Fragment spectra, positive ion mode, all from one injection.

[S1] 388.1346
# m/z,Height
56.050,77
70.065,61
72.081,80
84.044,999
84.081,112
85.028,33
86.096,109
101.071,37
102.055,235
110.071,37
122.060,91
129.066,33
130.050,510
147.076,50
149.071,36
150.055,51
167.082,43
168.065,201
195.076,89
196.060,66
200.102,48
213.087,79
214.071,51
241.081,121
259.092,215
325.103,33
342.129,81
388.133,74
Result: The ion is C15H22N3O9+. Class: Carboxylic acids and derivatives. Estimated probability 0.93. RT = 83 s.
Fragment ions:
  388.133 C15H22N3O9+ precursor
  342.129 C14H20N3O7+
  259.092 C10H15N2O6+
  241.081 C10H13N2O5+
  214.071 C9H12NO5+
  213.087 C9H13N2O4+
  200.102 C8H14N3O3+
  196.060 C9H10NO4+
  195.076 C9H11N2O3+
  168.065 C8H10NO3+
  167.082 C8H11N2O2+
  150.055 C8H8NO2+
  147.076 C5H11N2O3+
  130.050 C5H8NO3+
  122.060 C7H8NO+
  102.055 C4H8NO2+
  86.096 C5H12N+
  84.081 C5H10N+
  84.044 C4H6NO+
  72.081 C4H10N+
  70.065 C4H8N+
  56.050 C3H6N+

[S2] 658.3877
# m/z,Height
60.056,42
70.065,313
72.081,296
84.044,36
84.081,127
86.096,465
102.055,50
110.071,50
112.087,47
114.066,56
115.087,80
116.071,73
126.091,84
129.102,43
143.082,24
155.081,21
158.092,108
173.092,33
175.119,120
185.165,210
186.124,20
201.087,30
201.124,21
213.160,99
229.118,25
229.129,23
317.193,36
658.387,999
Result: The ion is C28H52N9O9+. Class: Polypeptides. Estimated probability 0.95. RT = 180 s.
Fragment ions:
  658.387 C28H52N9O9+ precursor
  317.193 C12H25N6O4+
  229.129 C9H17N4O3+
  229.118 C10H17N2O4+
  213.160 C11H21N2O2+
  201.124 C9H17N2O3+
  201.087 C8H13N2O4+
  186.124 C8H16N3O2+
  185.165 C10H21N2O+
  175.119 C6H15N4O2+
  173.092 C7H13N2O3+
  158.092 C6H12N3O2+
  155.081 C7H11N2O2+
  143.082 C6H11N2O2+
  129.102 C6H13N2O+
  126.091 C7H12NO+
  116.071 C5H10NO2+
  115.087 C5H11N2O+
  114.066 C4H8N3O+
  112.087 C5H10N3+
  110.071 C5H8N3+
  102.055 C4H8NO2+
  86.096 C5H12N+
  84.081 C5H10N+
  84.044 C4H6NO+
  72.081 C4H10N+
  70.065 C4H8N+

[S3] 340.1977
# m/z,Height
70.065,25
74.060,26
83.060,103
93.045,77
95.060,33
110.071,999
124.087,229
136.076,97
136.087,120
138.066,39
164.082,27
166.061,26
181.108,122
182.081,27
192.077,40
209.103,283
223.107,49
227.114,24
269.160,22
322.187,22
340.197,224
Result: Likely formula C15H25N5O4 ([M+H]+, ion C15H26N5O4+). Estimated probability 0.94. RT = 77 s.
Fragment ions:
  340.197 C15H26N5O4+ precursor
  223.107 C11H15N2O3+
  209.103 C9H13N4O2+
  181.108 C8H13N4O+
  136.087 C7H10N3+
  136.076 C8H10NO+
  124.087 C6H10N3+
  110.071 C5H8N3+
  93.045 C5H5N2+
  83.060 C4H7N2+

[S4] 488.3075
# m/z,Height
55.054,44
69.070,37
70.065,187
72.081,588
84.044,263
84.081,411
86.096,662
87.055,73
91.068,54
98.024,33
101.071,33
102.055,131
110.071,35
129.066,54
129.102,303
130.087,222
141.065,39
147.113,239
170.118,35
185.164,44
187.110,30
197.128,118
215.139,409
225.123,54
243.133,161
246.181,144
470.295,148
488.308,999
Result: Likely formula C22H41N5O7 ([M+H]+, ion C22H42N5O7+). Class: Polypeptides. Estimated probability 0.99. RT = 158 s.
Structure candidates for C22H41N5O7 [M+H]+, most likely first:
  CC(C)CC(NC(=O)C(N)CCC(=O)O)C(=O)NC(C(=O)NC(CCCCN)C(=O)O)C(C)C (in silico) 15%
  CCC(C)C(NC(=O)C(N)CCC(=O)O)C(=O)NC(C(=O)NC(CCCCN)C(=O)O)C(C)C (in silico) 5%
  not listed 80%
Fragment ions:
  488.308 C22H42N5O7+ precursor
  470.295 C22H40N5O6+
  246.181 C11H24N3O3+
  243.133 C11H19N2O4+
  225.123 C11H17N2O3+
  215.139 C10H19N2O3+
  197.128 C10H17N2O2+
  185.164 C10H21N2O+
  170.118 C9H16NO2+
  147.113 C6H15N2O2+
  141.065 C6H9N2O2+
  130.087 C6H12NO2+
  129.102 C6H13N2O+
  129.066 C5H9N2O2+
  110.071 C5H8N3+
  102.055 C4H8NO2+
  101.071 C4H9N2O+
  98.024 C4H4NO2+
  87.055 C3H7N2O+
  86.096 C5H12N+
  84.081 C5H10N+
  84.044 C4H6NO+
  72.081 C4H10N+
  70.065 C4H8N+
  69.070 C5H9+
  55.054 C4H7+

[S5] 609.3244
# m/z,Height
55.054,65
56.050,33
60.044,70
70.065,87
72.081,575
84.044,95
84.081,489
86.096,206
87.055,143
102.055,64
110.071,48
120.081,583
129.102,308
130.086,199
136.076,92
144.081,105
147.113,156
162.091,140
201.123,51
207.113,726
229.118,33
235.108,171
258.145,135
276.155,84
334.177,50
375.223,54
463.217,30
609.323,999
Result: Likely formula C28H44N6O9 ([M+H]+, ion C28H45N6O9+). Class: Polypeptides. Estimated probability 0.95. RT = 188 s.
Structure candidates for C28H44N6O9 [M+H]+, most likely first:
  CC(C)C(NC(=O)C(Cc1ccccc1)NC(=O)C(N)CO)C(=O)NC(CCC(=O)O)C(=O)NC(CCCCN)C(=O)O (in silico) 20%
  not listed 80%
Fragment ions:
  609.323 C28H45N6O9+ precursor
  463.217 C22H31N4O7+
  375.223 C16H31N4O6+
  276.155 C11H22N3O5+
  258.145 C11H20N3O4+
  235.108 C12H15N2O3+
  229.118 C10H17N2O4+
  207.113 C11H15N2O2+
  201.123 C9H17N2O3+
  162.091 C10H12NO+
  147.113 C6H15N2O2+
  144.081 C10H10N+
  136.076 C8H10NO+
  130.086 C6H12NO2+
  129.102 C6H13N2O+
  120.081 C8H10N+
  110.071 C5H8N3+
  102.055 C4H8NO2+
  87.055 C3H7N2O+
  86.096 C5H12N+
  84.081 C5H10N+
  84.044 C4H6NO+
  72.081 C4H10N+
  70.065 C4H8N+
  60.044 C2H6NO+
  56.050 C3H6N+
  55.054 C4H7+

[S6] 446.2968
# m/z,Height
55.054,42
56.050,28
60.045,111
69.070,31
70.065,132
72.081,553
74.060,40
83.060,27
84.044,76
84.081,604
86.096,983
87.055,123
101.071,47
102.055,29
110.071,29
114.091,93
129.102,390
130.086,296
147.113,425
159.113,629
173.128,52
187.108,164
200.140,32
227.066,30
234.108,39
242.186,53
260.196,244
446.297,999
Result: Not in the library, but it fragments like leucylvalyllysine (CC(C)CC(N)C(=O)NC(C(=O)NC(CCCCN)C(=O)O)C(C)C) offset by +87.0320 = +C3H5NO2. 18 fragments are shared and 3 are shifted. That gives C20H39N5O6 ([M+H]+). The scaffold is a hypothesis. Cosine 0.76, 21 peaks. RT = 163 s.
Fragment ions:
  446.297 C20H40N5O6+ precursor
  260.196 C12H26N3O3+
  234.108 C8H16N3O5+
  200.140 C9H18N3O2+
  187.108 C8H15N2O3+
  173.128 C8H17N2O2+
  159.113 C7H15N2O2+
  147.113 C6H15N2O2+
  130.086 C6H12NO2+
  129.102 C6H13N2O+
  110.071 C5H8N3+
  102.055 C4H8NO2+
  101.071 C4H9N2O+
  87.055 C3H7N2O+
  86.096 C5H12N+
  84.081 C5H10N+
  84.044 C4H6NO+
  72.081 C4H10N+
  70.065 C4H8N+

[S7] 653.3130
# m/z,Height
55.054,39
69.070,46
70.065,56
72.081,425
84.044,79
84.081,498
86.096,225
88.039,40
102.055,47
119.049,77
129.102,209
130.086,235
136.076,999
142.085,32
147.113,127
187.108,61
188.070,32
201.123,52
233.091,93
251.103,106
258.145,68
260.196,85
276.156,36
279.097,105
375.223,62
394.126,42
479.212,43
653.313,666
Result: Likely formula C29H44N6O11 ([M+H]+, ion C29H45N6O11+). Class: Polypeptides. Estimated probability 0.98. RT = 169 s.
Structure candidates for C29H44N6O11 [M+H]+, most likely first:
  CC(C)C(NC(=O)C(CC(=O)O)NC(=O)C(N)Cc1ccc(O)cc1)C(=O)NC(CCC(=O)O)C(=O)NC(CCCCN)C(=O)O (in silico) 13%
  not listed 87%
Fragment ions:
  653.313 C29H45N6O11+ precursor
  479.212 C22H31N4O8+
  375.223 C16H31N4O6+
  279.097 C13H15N2O5+
  260.196 C12H26N3O3+
  258.145 C11H20N3O4+
  233.091 C12H13N2O3+
  201.123 C9H17N2O3+
  187.108 C8H15N2O3+
  147.113 C6H15N2O2+
  136.076 C8H10NO+
  130.086 C6H12NO2+
  129.102 C6H13N2O+
  119.049 C8H7O+
  102.055 C4H8NO2+
  88.039 C3H6NO2+
  86.096 C5H12N+
  84.081 C5H10N+
  84.044 C4H6NO+
  72.081 C4H10N+
  70.065 C4H8N+
  69.070 C5H9+

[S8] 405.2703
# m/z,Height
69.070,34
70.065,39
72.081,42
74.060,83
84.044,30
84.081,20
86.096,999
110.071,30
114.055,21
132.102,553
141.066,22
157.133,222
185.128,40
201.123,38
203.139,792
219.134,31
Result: The ion is C18H37N4O6+. Estimated probability 0.93. RT = 113 s.
Fragment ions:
  203.139 C9H19N2O3+
  157.133 C8H17N2O+
  132.102 C6H14NO2+
  86.096 C5H12N+
  74.060 C3H8NO+
  72.081 C4H10N+

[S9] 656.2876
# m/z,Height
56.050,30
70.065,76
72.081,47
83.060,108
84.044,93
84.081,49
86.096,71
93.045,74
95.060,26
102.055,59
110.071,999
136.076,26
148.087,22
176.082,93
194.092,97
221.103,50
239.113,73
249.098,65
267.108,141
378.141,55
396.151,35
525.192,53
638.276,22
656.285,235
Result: Likely formula C27H41N7O12 ([M+H]+, ion C27H42N7O12+). Class: Polypeptides. Estimated probability 0.91. RT = 182 s.
Structure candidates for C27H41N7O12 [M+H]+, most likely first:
  CC(C)CC(NC(=O)C(CCC(=O)O)NC(=O)C(CCC(=O)O)NC(=O)C(CCC(=O)O)NC(=O)C(N)Cc1cnc[nH]1)C(=O)O (in silico) 5%
  CCC(C)C(NC(=O)C(CCC(=O)O)NC(=O)C(CCC(=O)O)NC(=O)C(CCC(=O)O)NC(=O)C(N)Cc1cnc[nH]1)C(=O)O (in silico) 5%
  not listed 90%
Fragment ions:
  656.285 C27H42N7O12+ precursor
  525.192 C21H29N6O10+
  378.141 C16H20N5O6+
  267.108 C11H15N4O4+
  249.098 C11H13N4O3+
  221.103 C10H13N4O2+
  194.092 C9H12N3O2+
  176.082 C9H10N3O+
  110.071 C5H8N3+
  102.055 C4H8NO2+
  93.045 C5H5N2+
  86.096 C5H12N+
  84.081 C5H10N+
  84.044 C4H6NO+
  83.060 C4H7N2+
  72.081 C4H10N+
  70.065 C4H8N+

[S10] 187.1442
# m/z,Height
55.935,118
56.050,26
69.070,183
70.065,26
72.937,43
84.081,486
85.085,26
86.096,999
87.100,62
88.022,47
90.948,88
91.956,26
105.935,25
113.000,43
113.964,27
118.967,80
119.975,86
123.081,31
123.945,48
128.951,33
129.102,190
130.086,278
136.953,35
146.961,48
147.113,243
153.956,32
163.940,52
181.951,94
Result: The ion is C9H19N2O2+. Possibly formed in the source. Estimated probability 0.99. RT = 115 s.
Fragment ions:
  147.113 C6H15N2O2+
  130.086 C6H12NO2+
  129.102 C6H13N2O+
  86.096 C5H12N+
  84.081 C5H10N+
  69.070 C5H9+

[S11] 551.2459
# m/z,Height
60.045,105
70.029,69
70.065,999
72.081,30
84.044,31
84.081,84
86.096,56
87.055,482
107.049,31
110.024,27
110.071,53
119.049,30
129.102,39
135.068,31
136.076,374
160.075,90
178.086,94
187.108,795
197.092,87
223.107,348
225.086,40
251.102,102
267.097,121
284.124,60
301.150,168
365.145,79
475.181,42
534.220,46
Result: Likely formula C24H34N6O9 ([M+H]+, ion C24H35N6O9+). Class: Polypeptides. Estimated probability 0.99. RT = 184 s.
Structure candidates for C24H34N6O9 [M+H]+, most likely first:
  CC(NC(=O)C1CCCN1C(=O)C(CC(N)=O)NC(=O)C(Cc1ccc(O)cc1)NC(=O)C(N)CO)C(=O)O (in silico) 21%
  not listed 79%
Fragment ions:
  534.220 C24H32N5O9+
  475.181 C22H27N4O8+
  365.145 C16H21N4O6+
  284.124 C12H18N3O5+
  267.097 C12H15N2O5+
  251.102 C12H15N2O4+
  225.086 C10H13N2O4+
  223.107 C11H15N2O3+
  197.092 C9H13N2O3+
  187.108 C8H15N2O3+
  178.086 C10H12NO2+
  160.075 C10H10NO+
  136.076 C8H10NO+
  110.071 C5H8N3+
  87.055 C3H7N2O+
  86.096 C5H12N+
  84.081 C5H10N+
  70.065 C4H8N+
  70.029 C3H4NO+
  60.045 C2H6NO+

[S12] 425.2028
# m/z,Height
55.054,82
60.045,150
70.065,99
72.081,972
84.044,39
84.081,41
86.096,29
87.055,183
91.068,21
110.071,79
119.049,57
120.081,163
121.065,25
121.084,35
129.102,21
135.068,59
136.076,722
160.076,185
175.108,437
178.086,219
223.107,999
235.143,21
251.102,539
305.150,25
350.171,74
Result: Likely formula C19H28N4O7 ([M+H]+, ion C19H29N4O7+). Class: Polypeptides. Estimated probability 0.98. RT = 182 s.
Structure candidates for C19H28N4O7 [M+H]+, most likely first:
  CC(C)C(NC(=O)C(Cc1ccc(O)cc1)NC(=O)C(N)CO)C(=O)NCC(=O)O (in silico) 20%
  not listed 80%
Fragment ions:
  350.171 C17H24N3O5+
  251.102 C12H15N2O4+
  223.107 C11H15N2O3+
  178.086 C10H12NO2+
  175.108 C7H15N2O3+
  160.076 C10H10NO+
  136.076 C8H10NO+
  120.081 C8H10N+
  119.049 C8H7O+
  110.071 C5H8N3+
  87.055 C3H7N2O+
  84.081 C5H10N+
  72.081 C4H10N+
  70.065 C4H8N+
  60.045 C2H6NO+
  55.054 C4H7+

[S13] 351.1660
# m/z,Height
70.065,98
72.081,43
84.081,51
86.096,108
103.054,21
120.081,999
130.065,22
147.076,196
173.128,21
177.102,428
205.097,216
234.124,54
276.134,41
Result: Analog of PheGlyGlyPhe (NC(Cc1ccccc1)C(=O)NCC(=O)NCC(=O)NC(Cc1ccccc1)C(=O)O); mass difference -76.0313, -C6H4. 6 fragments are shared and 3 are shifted. Ion C16H23N4O5+, neutral C16H22N4O5. The formula is firmer than the structure. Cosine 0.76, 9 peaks. RT = 187 s.
Fragment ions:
  205.097 C11H13N2O2+
  177.102 C10H13N2O+
  147.076 C5H11N2O3+
  120.081 C8H10N+
  103.054 C8H7+

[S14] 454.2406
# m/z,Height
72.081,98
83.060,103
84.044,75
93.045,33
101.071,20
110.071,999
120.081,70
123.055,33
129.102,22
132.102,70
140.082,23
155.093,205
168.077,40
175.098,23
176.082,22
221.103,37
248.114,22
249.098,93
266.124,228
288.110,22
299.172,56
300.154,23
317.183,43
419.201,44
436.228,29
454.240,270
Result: Likely formula C19H31N7O6 ([M+H]+, ion C19H32N7O6+). Class: Polypeptides. Estimated probability 0.99. RT = 136 s.
Fragment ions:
  454.240 C19H32N7O6+ precursor
  266.124 C11H16N5O3+
  249.098 C11H13N4O3+
  168.077 C7H10N3O2+
  155.093 C6H11N4O+
  132.102 C6H14NO2+
  120.081 C8H10N+
  110.071 C5H8N3+
  84.044 C4H6NO+
  83.060 C4H7N2+
  72.081 C4H10N+

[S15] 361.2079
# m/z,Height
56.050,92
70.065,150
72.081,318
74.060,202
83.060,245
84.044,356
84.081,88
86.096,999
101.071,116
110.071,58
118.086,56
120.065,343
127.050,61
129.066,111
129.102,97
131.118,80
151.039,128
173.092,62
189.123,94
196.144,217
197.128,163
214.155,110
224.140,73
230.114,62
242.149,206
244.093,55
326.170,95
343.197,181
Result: Likely formula C15H28N4O6 ([M+H]+, ion C15H29N4O6+). Estimated probability 0.98. RT = 98 s.
Fragment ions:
  343.197 C15H27N4O5+
  326.170 C15H24N3O5+
  244.093 C9H14N3O5+
  242.149 C11H20N3O3+
  230.114 C9H16N3O4+
  224.140 C11H18N3O2+
  214.155 C10H20N3O2+
  197.128 C10H17N2O2+
  196.144 C10H18N3O+
  189.123 C8H17N2O3+
  173.092 C7H13N2O3+
  151.039 C8H7O3+
  131.118 C6H15N2O+
  129.102 C6H13N2O+
  129.066 C5H9N2O2+
  127.050 C5H7N2O2+
  120.065 C4H10NO3+
  118.086 C5H12NO2+
  110.071 C5H8N3+
  101.071 C4H9N2O+
  86.096 C5H12N+
  84.081 C5H10N+
  84.044 C4H6NO+
  83.060 C4H7N2+
  74.060 C3H8NO+
  72.081 C4H10N+
  70.065 C4H8N+
  56.050 C3H6N+

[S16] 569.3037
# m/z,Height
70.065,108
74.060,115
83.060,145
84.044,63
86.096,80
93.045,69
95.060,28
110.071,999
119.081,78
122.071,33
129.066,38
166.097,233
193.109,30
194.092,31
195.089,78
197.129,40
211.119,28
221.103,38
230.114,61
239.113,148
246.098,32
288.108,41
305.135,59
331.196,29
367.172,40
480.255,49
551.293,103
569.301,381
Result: Likely formula C24H40N8O8 ([M+H]+, ion C24H41N8O8+). Estimated probability 0.95. RT = 136 s.
Structure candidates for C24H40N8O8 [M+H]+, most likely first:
  CC(C)CC(NC(=O)C(CCC(N)=O)NC(=O)C(NC(=O)C(N)Cc1cnc[nH]1)C(C)O)C(=O)NC(C)C(=O)O (in silico) 7%
  CCC(C)C(NC(=O)C(CCC(N)=O)NC(=O)C(NC(=O)C(N)Cc1cnc[nH]1)C(C)O)C(=O)NC(C)C(=O)O (in silico) 4%
  not listed 89%
Fragment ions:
  569.301 C24H41N8O8+ precursor
  551.293 C24H39N8O7+
  480.255 C21H34N7O6+
  239.113 C10H15N4O3+
  197.129 C10H17N2O2+
  166.097 C8H12N3O+
  119.081 C4H11N2O2+
  110.071 C5H8N3+
  93.045 C5H5N2+
  86.096 C5H12N+
  84.044 C4H6NO+
  83.060 C4H7N2+
  74.060 C3H8NO+
  70.065 C4H8N+

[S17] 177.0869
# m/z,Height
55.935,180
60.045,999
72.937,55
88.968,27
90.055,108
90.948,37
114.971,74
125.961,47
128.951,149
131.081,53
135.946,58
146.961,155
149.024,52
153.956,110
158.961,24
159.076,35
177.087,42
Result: The ion is C6H13N2O4+. Class: Carboxylic acids and derivatives. Possibly formed in the source. Estimated probability 0.99. RT = 79 s.
Fragment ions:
  177.087 C6H13N2O4+ precursor
  131.081 C5H11N2O2+
  90.055 C3H8NO2+
  60.045 C2H6NO+

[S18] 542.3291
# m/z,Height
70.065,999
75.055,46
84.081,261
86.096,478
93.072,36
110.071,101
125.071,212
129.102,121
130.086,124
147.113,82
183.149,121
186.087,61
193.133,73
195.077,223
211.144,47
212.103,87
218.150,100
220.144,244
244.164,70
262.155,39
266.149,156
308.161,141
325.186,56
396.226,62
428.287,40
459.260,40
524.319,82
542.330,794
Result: Likely formula C24H43N7O7 ([M+H]+, ion C24H44N7O7+). Class: Polypeptides. Estimated probability 0.97. RT = 164 s.
Structure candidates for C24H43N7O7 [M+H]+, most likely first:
  CC(C)CC(NC(=O)C1CCCN1C(=O)C(N)CC(N)=O)C(=O)NC(C)C(=O)NC(CCCCN)C(=O)O (in silico) 15%
  not listed 85%
Fragment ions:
  542.330 C24H44N7O7+ precursor
  524.319 C24H42N7O6+
  428.287 C20H38N5O5+
  325.186 C15H25N4O4+
  308.161 C15H22N3O4+
  220.144 C12H18N3O+
  218.150 C9H20N3O3+
  212.103 C9H14N3O3+
  211.144 C11H19N2O2+
  195.077 C9H11N2O3+
  193.133 C11H17N2O+
  186.087 C7H12N3O3+
  183.149 C10H19N2O+
  147.113 C6H15N2O2+
  130.086 C6H12NO2+
  129.102 C6H13N2O+
  125.071 C6H9N2O+
  110.071 C5H8N3+
  86.096 C5H12N+
  84.081 C5H10N+
  75.055 C2H7N2O+
  70.065 C4H8N+

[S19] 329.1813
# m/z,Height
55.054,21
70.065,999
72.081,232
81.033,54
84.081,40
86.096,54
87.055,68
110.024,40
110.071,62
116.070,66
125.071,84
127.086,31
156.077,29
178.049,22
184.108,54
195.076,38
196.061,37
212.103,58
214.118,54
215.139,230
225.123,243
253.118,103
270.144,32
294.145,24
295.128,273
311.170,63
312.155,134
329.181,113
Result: The ion is C14H25N4O5+. Estimated probability 1.00. RT = 86 s.
Fragment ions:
  329.181 C14H25N4O5+ precursor
  312.155 C14H22N3O5+
  253.118 C12H17N2O4+
  225.123 C11H17N2O3+
  215.139 C10H19N2O3+
  214.118 C9H16N3O3+
  212.103 C9H14N3O3+
  184.108 C8H14N3O2+
  125.071 C6H9N2O+
  116.070 C5H10NO2+
  110.071 C5H8N3+
  110.024 C5H4NO2+
  87.055 C3H7N2O+
  86.096 C5H12N+
  81.033 C5H5O+
  72.081 C4H10N+
  70.065 C4H8N+

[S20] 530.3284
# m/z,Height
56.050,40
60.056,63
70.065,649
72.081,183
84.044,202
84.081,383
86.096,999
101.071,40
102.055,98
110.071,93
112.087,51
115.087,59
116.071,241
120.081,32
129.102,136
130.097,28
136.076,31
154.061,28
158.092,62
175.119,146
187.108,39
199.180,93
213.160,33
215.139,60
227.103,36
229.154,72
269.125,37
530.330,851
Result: The ion is C23H44N7O7+. Class: Polypeptides. Estimated probability 0.99. RT = 189 s.
Fragment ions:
  530.330 C23H44N7O7+ precursor
  229.154 C11H21N2O3+
  215.139 C10H19N2O3+
  199.180 C11H23N2O+
  175.119 C6H15N4O2+
  158.092 C6H12N3O2+
  129.102 C6H13N2O+
  116.071 C5H10NO2+
  115.087 C5H11N2O+
  112.087 C5H10N3+
  110.071 C5H8N3+
  102.055 C4H8NO2+
  101.071 C4H9N2O+
  86.096 C5H12N+
  84.081 C5H10N+
  84.044 C4H6NO+
  72.081 C4H10N+
  70.065 C4H8N+

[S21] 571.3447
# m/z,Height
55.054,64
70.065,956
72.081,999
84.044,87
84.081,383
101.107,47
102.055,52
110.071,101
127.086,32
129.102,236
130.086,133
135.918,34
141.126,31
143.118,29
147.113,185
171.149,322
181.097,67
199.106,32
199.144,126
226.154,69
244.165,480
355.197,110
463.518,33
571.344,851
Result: Likely formula C26H46N6O8 ([M+H]+, ion C26H47N6O8+). Class: Carboxylic acids and derivatives. Estimated probability 0.97. RT = 122 s.
Structure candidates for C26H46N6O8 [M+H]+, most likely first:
  CC(C)C(N)C(=O)NC(C(=O)NC(CCC(=O)O)C(=O)N1CCCC1C(=O)NC(CCCCN)C(=O)O)C(C)C (in silico) 20%
  not listed 80%
Fragment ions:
  571.344 C26H47N6O8+ precursor
  355.197 C16H27N4O5+
  244.165 C11H22N3O3+
  226.154 C11H20N3O2+
  199.144 C10H19N2O2+
  181.097 C9H13N2O2+
  171.149 C9H19N2O+
  147.113 C6H15N2O2+
  130.086 C6H12NO2+
  129.102 C6H13N2O+
  110.071 C5H8N3+
  102.055 C4H8NO2+
  101.107 C5H13N2+
  84.081 C5H10N+
  84.044 C4H6NO+
  72.081 C4H10N+
  70.065 C4H8N+
  55.054 C4H7+

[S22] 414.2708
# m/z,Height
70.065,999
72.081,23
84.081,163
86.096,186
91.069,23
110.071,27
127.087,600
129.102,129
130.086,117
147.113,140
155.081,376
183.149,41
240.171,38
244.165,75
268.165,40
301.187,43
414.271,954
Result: Likely formula C19H35N5O5 ([M+H]+, ion C19H36N5O5+). Class: Polypeptides. Estimated probability 1.00. RT = 77 s.
Structure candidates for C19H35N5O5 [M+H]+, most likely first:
  CC(C)CC(N)C(=O)NCC(=O)N1CCCC1C(=O)NC(CCCCN)C(=O)O (in silico) 11%
  CCC(C)C(N)C(=O)NCC(=O)N1CCCC1C(=O)NC(CCCCN)C(=O)O (in silico) 6%
  not listed 83%
Fragment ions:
  414.271 C19H36N5O5+ precursor
  301.187 C13H25N4O4+
  268.165 C13H22N3O3+
  244.165 C11H22N3O3+
  183.149 C10H19N2O+
  155.081 C7H11N2O2+
  147.113 C6H15N2O2+
  130.086 C6H12NO2+
  129.102 C6H13N2O+
  127.087 C6H11N2O+
  86.096 C5H12N+
  84.081 C5H10N+
  70.065 C4H8N+

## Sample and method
Source: Mus musculus
Mass spectrometer: Q Exactive
Preparation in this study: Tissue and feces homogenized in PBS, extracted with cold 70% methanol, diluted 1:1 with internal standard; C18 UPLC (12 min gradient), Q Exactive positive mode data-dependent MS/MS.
Material: cecum
Genotype: Baat knockout
Extract: 70% methanol
Title: BAAT knockout mouse metabolome
Keywords: Mouse, bile acid, BAAT
Accession: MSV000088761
